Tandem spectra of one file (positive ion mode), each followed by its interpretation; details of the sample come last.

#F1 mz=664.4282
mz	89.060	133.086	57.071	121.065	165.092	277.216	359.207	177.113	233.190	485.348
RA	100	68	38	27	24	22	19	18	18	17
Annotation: Likely formula C33H58O12 ([M+NH4]+, ion C33H62NO12+). Estimated probability 0.98. It comes off at 15.6 min.
Peaks: 57.071: C4H9+ | 89.060: C4H9O2+ | 121.065: C8H9O+ | 133.086: C6H13O3+ | 165.092: C10H13O2+ | 177.113: C8H17O4+ | 233.190: C16H25O+ | 359.207: C18H31O7+

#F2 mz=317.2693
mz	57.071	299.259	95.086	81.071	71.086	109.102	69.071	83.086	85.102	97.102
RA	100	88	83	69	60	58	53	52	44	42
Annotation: Lipid MG 15:0 (C18H36O4, [M+H]+); chains and positions are not fixed. Estimated probability 0.93. It comes off at 15.6 min.
Peaks: 57.071: C4H9+ | 69.071: C5H9+ | 71.086: C5H11+ | 81.071: C6H9+ | 83.086: C6H11+ | 85.102: C6H13+ | 95.086: C7H11+ | 97.102: C7H13+ | 109.102: C8H13+ | 299.259: C18H35O3+ loss of H2O

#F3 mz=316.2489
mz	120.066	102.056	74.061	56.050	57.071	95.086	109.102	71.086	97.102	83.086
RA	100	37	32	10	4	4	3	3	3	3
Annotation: Composition C17H34NO4+; not identified further. Likely class: Carboxylic acids and derivatives. Estimated probability 1.00. It comes off at 15.4 min.
Peaks: 56.050: C3H6N+ | 57.071: C4H9+ | 74.061: C3H8NO+ | 95.086: C7H11+ | 102.056: C4H8NO2+ | 120.066: C4H10NO3+

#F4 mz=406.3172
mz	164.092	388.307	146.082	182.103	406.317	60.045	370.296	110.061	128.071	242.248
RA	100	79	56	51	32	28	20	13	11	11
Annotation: Likely formula C21H43NO6 ([M+H]+, ion C21H44NO6+). Estimated probability 1.00. It comes off at 15.7 min.
Peaks: 60.045: C2H6NO+ | 110.061: C6H8NO+ | 128.071: C6H10NO2+ | 146.082: C6H12NO3+ | 164.092: C6H14NO4+ | 182.103: C6H16NO5+ | 242.248: C15H32NO+ | 370.296: C21H40NO4+ loss of 2 H2O | 388.307: C21H42NO5+ loss of H2O | 406.317: C21H44NO6+ (precursor)

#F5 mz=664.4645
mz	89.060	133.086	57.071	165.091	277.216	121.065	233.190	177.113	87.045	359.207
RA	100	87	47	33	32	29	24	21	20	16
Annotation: Likely formula C34H62O11 ([M+NH4]+, ion C34H66NO11+). Estimated probability 0.96. It comes off at 15.6 min.
Peaks: 57.071: C4H9+ | 87.045: C4H7O2+ | 89.060: C4H9O2+ | 121.065: C8H9O+ | 133.086: C6H13O3+ | 165.091: C10H13O2+ | 177.113: C8H17O4+ | 233.190: C16H25O+ | 277.216: C18H29O2+ | 359.207: C18H31O7+
Possible structures for C34H62O11 [M+NH4]+ (probability): Oxtoxynol-10, CC(C)(C)CC(C)(C)c1ccc(OCCOCCOCCOCCOCCOCCOCCOCCOCCOCCO)cc1: 0.48 | CCCCCCCCc1ccc(OCCOCCOCCOCCOCCOCCOCCOCCOCCOCCO)cc1: 0.10 | something else: 0.42

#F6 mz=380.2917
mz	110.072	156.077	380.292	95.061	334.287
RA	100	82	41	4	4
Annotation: Likely formula C21H37N3O3 ([M+H]+, ion C21H38N3O3+). Likely class: Carboxylic acids and derivatives. Estimated probability 0.99. It comes off at 15.4 min.
Peaks: 95.061: C5H7N2+ | 110.072: C5H8N3+ | 156.077: C6H10N3O2+ | 334.287: C20H36N3O+ loss of CH2O2 | 380.292: C21H38N3O3+ (precursor)
Possible structures for C21H37N3O3 [M+H]+ (probability): 3-(1H-imidazol-5-yl)-2-(pentadecanoylamino)propanoic acid, CCCCCCCCCCCCCCC(=O)NC(Cc1cnc[nH]1)C(=O)O (in silico): 0.09 | His-C15:0, CCCCCCCCCCCCCCC(=O)NC(Cc1ncc[nH]1)C(=O)O: 0.05 | something else: 0.86

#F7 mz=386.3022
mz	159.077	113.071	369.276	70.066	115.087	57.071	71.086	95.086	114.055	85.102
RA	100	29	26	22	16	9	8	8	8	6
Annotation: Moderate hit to Citrulline-C14:0, NC(=O)NCCCC(NC(=O)CCCCCCCCCCCCC)C(=O)O; C20H39N3O4 as [M+H]+. The formula is firmer than the structure. Chain isomers are possible. It comes off at 15.7 min.
Peaks: 85.102: C6H13+ | 95.086: C7H11+ | 113.071: C5H9N2O+ | 114.055: C5H8NO2+ | 115.087: C5H11N2O+ | 159.077: C6H11N2O3+ | 369.276: C20H37N2O4+ loss of NH3

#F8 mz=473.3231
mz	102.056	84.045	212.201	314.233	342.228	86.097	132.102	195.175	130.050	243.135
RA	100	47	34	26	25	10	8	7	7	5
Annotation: Likely formula C24H44N2O7 ([M+H]+, ion C24H45N2O7+). Likely class: Carboxylic acids and derivatives. Estimated probability 1.00. It comes off at 15.3 min.
Peaks: 84.045: C4H6NO+ | 86.097: C5H12N+ | 102.056: C4H8NO2+ | 130.050: C5H8NO3+ | 132.102: C6H14NO2+ | 195.175: C13H23O+ | 212.201: C13H26NO+ | 243.135: C11H19N2O4+ | 314.233: C17H32NO4+ | 342.228: C18H32NO5+
Possible structures for C24H44N2O7 [M+H]+ (probability): CCCCCCCCCCC(O)CC(=O)NC(CCC(=O)O)C(=O)NC(CC(C)C)C(=O)O (in silico): 0.06 | CCCCCCCCCCC(O)CC(=O)NC(CCC(=O)O)C(=O)NC(C(=O)O)C(C)CC (in silico): 0.04 | something else: 0.90

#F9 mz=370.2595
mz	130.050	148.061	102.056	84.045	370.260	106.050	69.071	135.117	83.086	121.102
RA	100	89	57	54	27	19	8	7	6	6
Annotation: Likely formula C20H35NO5 ([M+H]+, ion C20H36NO5+). Likely class: Carboxylic acids and derivatives. Estimated probability 0.94. It comes off at 15.5 min.
Peaks: 69.071: C5H9+ | 83.086: C6H11+ | 84.045: C4H6NO+ | 102.056: C4H8NO2+ | 106.050: C3H8NO3+ | 121.102: C9H13+ | 130.050: C5H8NO3+ | 135.117: C10H15+ | 148.061: C5H10NO4+ | 370.260: C20H36NO5+ (precursor)

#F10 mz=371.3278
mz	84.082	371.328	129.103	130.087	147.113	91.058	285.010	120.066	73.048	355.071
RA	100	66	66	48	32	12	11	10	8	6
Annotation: [M+H]+ of C21H42N2O3; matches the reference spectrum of CCCCCCCCCCCCCCC(=O)NC(CCCCN)C(=O)O. Chain, branch and double-bond positions are not determined. It comes off at 15.2 min.
Peaks: 84.082: C5H10N+ | 129.103: C6H13N2O+ | 130.087: C6H12NO2+ | 147.113: C6H15N2O2+ | 371.328: C21H43N2O3+ (precursor)

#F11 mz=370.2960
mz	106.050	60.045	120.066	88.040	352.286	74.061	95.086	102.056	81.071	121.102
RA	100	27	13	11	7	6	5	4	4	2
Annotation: Composition C21H40NO4+; not identified further. Likely class: Carboxylic acids and derivatives. Estimated probability 1.00. It comes off at 15.4 min.
Peaks: 60.045: C2H6NO+ | 74.061: C3H8NO+ | 81.071: C6H9+ | 88.040: C3H6NO2+ | 95.086: C7H11+ | 102.056: C4H8NO2+ | 106.050: C3H8NO3+ | 120.066: C4H10NO3+ | 352.286: C21H38NO3+ loss of H2O

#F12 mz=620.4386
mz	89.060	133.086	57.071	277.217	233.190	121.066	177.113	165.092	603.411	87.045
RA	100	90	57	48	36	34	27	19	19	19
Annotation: Likely formula C32H58O10 ([M+NH4]+, ion C32H62NO10+). Estimated probability 0.98. It comes off at 15.6 min.
Peaks: 57.071: C4H9+ | 87.045: C4H7O2+ | 89.060: C4H9O2+ | 121.066: C8H9O+ | 133.086: C6H13O3+ | 165.092: C10H13O2+ | 177.113: C8H17O4+ | 233.190: C16H25O+ | 277.217: C18H29O2+ | 603.411: C32H59O10+ loss of NH3
Possible structures for C32H58O10 [M+NH4]+ (probability): Igepal CA, CC(C)(C)CC(C)(C)c1ccc(OCCOCCOCCOCCOCCOCCOCCOCCOCCO)cc1: 0.48 | CCCCCCCCc1ccc(OCCOCCOCCOCCOCCOCCOCCOCCOCCO)cc1: 0.10 | something else: 0.42

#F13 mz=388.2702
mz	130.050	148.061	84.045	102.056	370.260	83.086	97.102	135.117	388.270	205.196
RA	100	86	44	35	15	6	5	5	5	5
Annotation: Likely formula C20H37NO6 ([M+H]+, ion C20H38NO6+). Likely class: Carboxylic acids and derivatives. Estimated probability 0.99. It comes off at 15.5 min.
Peaks: 83.086: C6H11+ | 84.045: C4H6NO+ | 97.102: C7H13+ | 102.056: C4H8NO2+ | 130.050: C5H8NO3+ | 135.117: C10H15+ | 148.061: C5H10NO4+ | 205.196: C15H25+ | 370.260: C20H36NO5+ loss of H2O | 388.270: C20H38NO6+ (precursor)

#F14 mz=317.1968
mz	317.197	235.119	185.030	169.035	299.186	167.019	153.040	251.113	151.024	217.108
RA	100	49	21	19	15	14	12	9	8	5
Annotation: Not annotated. It comes off at 15.7 min.

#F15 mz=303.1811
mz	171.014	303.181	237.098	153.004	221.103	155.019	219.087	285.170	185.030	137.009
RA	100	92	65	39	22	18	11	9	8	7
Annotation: No confident match or formula. It comes off at 15.7 min.

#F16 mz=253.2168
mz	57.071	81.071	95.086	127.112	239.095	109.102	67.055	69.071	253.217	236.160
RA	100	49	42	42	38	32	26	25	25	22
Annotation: Composition C16H29O2+; not identified further. Likely class: Fatty Acyls. Estimated probability 1.00. It comes off at 15.3 min.
Peaks: 57.071: C4H9+ | 67.055: C5H7+ | 69.071: C5H9+ | 81.071: C6H9+ | 95.086: C7H11+ | 109.102: C8H13+ | 127.112: C8H15O+ | 253.217: C16H29O2+ (precursor)

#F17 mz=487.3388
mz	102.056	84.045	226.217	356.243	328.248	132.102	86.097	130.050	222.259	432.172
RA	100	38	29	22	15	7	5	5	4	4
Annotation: Likely formula C25H46N2O7 ([M+H]+, ion C25H47N2O7+). Likely class: Carboxylic acids and derivatives. Estimated probability 0.98. It comes off at 15.8 min.
Peaks: 84.045: C4H6NO+ | 86.097: C5H12N+ | 102.056: C4H8NO2+ | 130.050: C5H8NO3+ | 132.102: C6H14NO2+ | 226.217: C14H28NO+ | 356.243: C19H34NO5+
Possible structures for C25H46N2O7 [M+H]+ (probability): Gageotetrin A, CCC(C)CCCCCCCC(O)CC(=O)NC(CCC(=O)O)C(=O)NC(CC(C)C)C(=O)O: 0.13 | CCCCCCCCCCCC(O)CC(=O)NC(CCC(=O)O)C(=O)NC(CC(C)C)C(=O)O (in silico): 0.06 | CCCCCCCCCCCC(O)CC(=O)NC(CCC(=O)O)C(=O)NC(C(=O)O)C(C)CC (in silico): 0.03 | something else: 0.78

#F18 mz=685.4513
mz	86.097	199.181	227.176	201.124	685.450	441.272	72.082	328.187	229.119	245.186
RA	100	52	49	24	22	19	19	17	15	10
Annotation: Likely formula C33H60N6O9 ([M+H]+, ion C33H61N6O9+). Likely class: Carboxylic acids and derivatives. Estimated probability 0.98. It comes off at 15.2 min.
Peaks: 72.082: C4H10N+ | 86.097: C5H12N+ | 199.181: C11H23N2O+ | 201.124: C9H17N2O3+ | 227.176: C12H23N2O2+ | 229.119: C10H17N2O4+ | 245.186: C12H25N2O3+ | 441.272: C21H37N4O6+ | 685.450: C33H61N6O9+ (precursor)

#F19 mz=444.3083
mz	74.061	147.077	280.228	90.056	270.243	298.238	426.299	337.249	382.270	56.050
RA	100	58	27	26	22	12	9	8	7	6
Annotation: Likely formula C22H41N3O6 ([M+H]+, ion C22H42N3O6+). Likely class: Carboxylic acids and derivatives. Estimated probability 0.97. It comes off at 15.4 min.
Peaks: 56.050: C3H6N+ | 74.061: C3H8NO+ | 90.056: C3H8NO2+ | 147.077: C5H11N2O3+ | 270.243: C16H32NO2+ | 280.228: C17H30NO2+ | 298.238: C17H32NO3+ | 382.270: C20H36N3O4+ loss of C2H6O2 | 426.299: C22H40N3O5+ loss of H2O

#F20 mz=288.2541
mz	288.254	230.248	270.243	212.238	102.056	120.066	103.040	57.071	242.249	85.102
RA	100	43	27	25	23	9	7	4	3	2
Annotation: Likely formula C16H33NO3 ([M+H]+, ion C16H34NO3+). Estimated probability 0.97. It comes off at 15.4 min.
Peaks: 57.071: C4H9+ | 85.102: C6H13+ | 102.056: C4H8NO2+ | 103.040: C4H7O3+ | 120.066: C4H10NO3+ | 212.238: C14H30N+ loss of C2H4O3 | 230.248: C14H32NO+ loss of C2H2O2 | 242.249: C15H32NO+ loss of CH2O2 | 270.243: C16H32NO2+ loss of H2O | 288.254: C16H34NO3+ (precursor)

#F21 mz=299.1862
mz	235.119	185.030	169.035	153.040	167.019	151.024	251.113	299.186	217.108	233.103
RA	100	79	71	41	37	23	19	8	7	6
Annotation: No annotation. It comes off at 15.7 min.

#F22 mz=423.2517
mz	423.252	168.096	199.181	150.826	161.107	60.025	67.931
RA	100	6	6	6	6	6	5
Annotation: No annotation. It comes off at 15.4 min.

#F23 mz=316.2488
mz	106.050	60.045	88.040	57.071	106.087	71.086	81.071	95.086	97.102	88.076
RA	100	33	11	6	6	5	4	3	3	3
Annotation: [M+H]+ of C17H33NO4; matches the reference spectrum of CCCCCCCCCCCCCC(=O)NC(CO)C(=O)O. The spectrum does not place double bonds or branches. It comes off at 15.8 min.
Peaks: 57.071: C4H9+ | 60.045: C2H6NO+ | 71.086: C5H11+ | 81.071: C6H9+ | 88.040: C3H6NO2+ | 95.086: C7H11+ | 97.102: C7H13+ | 106.050: C3H8NO3+

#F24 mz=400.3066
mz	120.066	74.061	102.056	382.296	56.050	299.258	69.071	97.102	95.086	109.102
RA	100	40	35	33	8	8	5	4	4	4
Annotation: Likely formula C22H41NO5 ([M+H]+, ion C22H42NO5+). Likely class: Carboxylic acids and derivatives. Estimated probability 0.95. It comes off at 15.3 min.
Peaks: 56.050: C3H6N+ | 69.071: C5H9+ | 74.061: C3H8NO+ | 95.086: C7H11+ | 97.102: C7H13+ | 102.056: C4H8NO2+ | 109.102: C8H13+ | 120.066: C4H10NO3+ | 299.258: C18H35O3+ | 382.296: C22H40NO4+ loss of H2O
Possible structures for C22H41NO5 [M+H]+ (probability): CCCCCCCCC(=O)CCCCCCCCC(=O)NC(C(=O)O)C(C)O (in silico): 0.13 | something else: 0.87

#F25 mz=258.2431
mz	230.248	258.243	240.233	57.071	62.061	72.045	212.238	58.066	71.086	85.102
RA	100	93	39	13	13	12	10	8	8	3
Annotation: Likely formula C15H31NO2 ([M+H]+, ion C15H32NO2+). Likely class: Carboxylic acids and derivatives. Estimated probability 0.93. It comes off at 15.5 min.
Peaks: 57.071: C4H9+ | 58.066: C3H8N+ | 62.061: C2H8NO+ | 71.086: C5H11+ | 72.045: C3H6NO+ | 212.238: C14H30N+ loss of CH2O2 | 230.248: C14H32NO+ loss of CO | 240.233: C15H30NO+ loss of H2O | 258.243: C15H32NO2+ (precursor)
Possible structures for C15H31NO2 [M+H]+ (probability): CCCCCCCCCCCCN(C=O)CCO (in silico): 0.20 | something else: 0.80

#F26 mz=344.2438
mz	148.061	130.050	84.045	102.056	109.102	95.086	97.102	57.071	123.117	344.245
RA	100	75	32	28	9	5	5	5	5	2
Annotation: Likely formula C18H33NO5 ([M+H]+, ion C18H34NO5+). Likely class: Carboxylic acids and derivatives. Estimated probability 0.99. It comes off at 15.2 min.
Peaks: 57.071: C4H9+ | 84.045: C4H6NO+ | 95.086: C7H11+ | 97.102: C7H13+ | 102.056: C4H8NO2+ | 109.102: C8H13+ | 123.117: C9H15+ | 130.050: C5H8NO3+ | 148.061: C5H10NO4+ | 344.245: C18H34NO5+ (precursor)

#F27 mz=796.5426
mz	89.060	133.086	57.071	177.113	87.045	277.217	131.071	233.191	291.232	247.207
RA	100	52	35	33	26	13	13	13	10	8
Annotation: Likely formula C40H74O14 ([M+NH4]+, ion C40H78NO14+). Likely class: Benzene and substituted derivatives. Estimated probability 0.93. It comes off at 15.7 min.
Peaks: 57.071: C4H9+ | 87.045: C4H7O2+ | 89.060: C4H9O2+ | 131.071: C6H11O3+ | 133.086: C6H13O3+ | 177.113: C8H17O4+ | 233.191: C16H25O+ | 247.207: C17H27O+ | 277.217: C18H29O2+ | 291.232: C19H31O2+
Possible structures for C40H74O14 [M+NH4]+ (probability): Triton X-100.13, CC(C)(C)CC(C)(C)c1ccc(OCCOCCOCCOCCOCCOCCOCCOCCOCCOCCOCCOCCOCCO)cc1: 0.48 | CCCCCCCCc1ccc(OCCOCCOCCOCCOCCOCCOCCOCCOCCOCCOCCOCCOCCO)cc1: 0.15 | something else: 0.37

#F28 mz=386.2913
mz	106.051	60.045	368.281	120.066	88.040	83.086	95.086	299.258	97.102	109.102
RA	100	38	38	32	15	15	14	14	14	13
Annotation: Likely formula C21H39NO5 ([M+H]+, ion C21H40NO5+). Likely class: Carboxylic acids and derivatives. Estimated probability 0.95. It comes off at 15.2 min.
Peaks: 60.045: C2H6NO+ | 83.086: C6H11+ | 88.040: C3H6NO2+ | 95.086: C7H11+ | 97.102: C7H13+ | 106.051: C3H8NO3+ | 109.102: C8H13+ | 120.066: C4H10NO3+ | 299.258: C18H35O3+ loss of C3H5NO2 | 368.281: C21H38NO4+ loss of H2O

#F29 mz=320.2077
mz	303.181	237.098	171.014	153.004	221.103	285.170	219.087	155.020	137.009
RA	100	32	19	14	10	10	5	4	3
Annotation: No confident match or formula. It comes off at 15.7 min.

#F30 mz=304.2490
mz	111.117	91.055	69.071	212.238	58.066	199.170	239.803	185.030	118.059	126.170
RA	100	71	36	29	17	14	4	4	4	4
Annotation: Composition C16H34NO4+; not identified further. Likely class: Carboxylic acids and derivatives. Estimated probability 0.99. It comes off at 15.4 min.
Peaks: 69.071: C5H9+ | 91.055: C7H7+ | 111.117: C8H15+ | 199.170: C12H23O2+ | 212.238: C14H30N+ loss of C2H4O4

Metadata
Source: Bacillus amyloliquefaciens
Mass spectrometer: Q Exactive
Study design: Soil bacterial isolates from a citizen-science antibiotic discovery project were grown and extracted for LC-MS/MS. The dataset was used to mine non-ribosomal peptides by matching spectra to genomes. Runs are one per strain plus blanks or controls, with no treatment groups.
Preparation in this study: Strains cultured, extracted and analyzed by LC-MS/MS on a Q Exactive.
Strain: GZYCT-4
Title: Tiny Earth JGI strains Batch 1
Accession: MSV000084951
